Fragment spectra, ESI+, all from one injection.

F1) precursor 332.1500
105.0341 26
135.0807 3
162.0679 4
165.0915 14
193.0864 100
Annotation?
Fragments: 193.0864 C11H13O3+, 165.0915 C10H13O2+, 105.0341 C7H5O+. Likely formula C18H18O5 ([M+NH4]+, ion C18H22NO5+). tR 5.7 min.

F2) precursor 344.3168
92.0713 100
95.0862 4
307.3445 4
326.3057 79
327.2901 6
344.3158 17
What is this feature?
Fragments: 327.2901 C20H39O3+, 95.0862 C7H11+, 92.0713 C3H10NO2+. Likely formula C20H41NO3 ([M+H]+, ion C20H42NO3+). tR 7.2 min.

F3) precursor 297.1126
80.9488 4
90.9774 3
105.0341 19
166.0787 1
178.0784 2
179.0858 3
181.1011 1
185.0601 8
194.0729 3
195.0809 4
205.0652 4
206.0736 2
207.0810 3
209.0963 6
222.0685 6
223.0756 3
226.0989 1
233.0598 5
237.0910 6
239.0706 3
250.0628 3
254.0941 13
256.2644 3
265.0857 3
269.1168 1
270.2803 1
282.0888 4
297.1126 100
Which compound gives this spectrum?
Peaks explained: 233.0598 C16H9O2+, 209.0963 C15H13O+, 185.0601 C12H9O2+, 105.0341 C7H5O+. Likely formula C18H16O4 ([M+H]+, ion C18H17O4+). tR 9.0 min.

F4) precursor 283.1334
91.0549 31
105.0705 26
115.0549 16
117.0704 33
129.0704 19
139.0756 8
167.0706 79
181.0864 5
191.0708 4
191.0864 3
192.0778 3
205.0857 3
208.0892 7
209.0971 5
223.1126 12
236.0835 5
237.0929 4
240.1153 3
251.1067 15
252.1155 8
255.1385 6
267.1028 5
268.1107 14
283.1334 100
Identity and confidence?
Peaks explained: 167.0706 C9H11O3+, 117.0704 C9H9+. Composition C18H19O3+; not identified further. tR 9.5 min.

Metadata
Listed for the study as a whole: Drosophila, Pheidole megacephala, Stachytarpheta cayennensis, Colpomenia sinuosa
MS platform: Q Exactive
Method: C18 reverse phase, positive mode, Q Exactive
Extract: methanol-water (7:3)
Latitude and longitude as deposited: 21.62 N, 158.02 W
Data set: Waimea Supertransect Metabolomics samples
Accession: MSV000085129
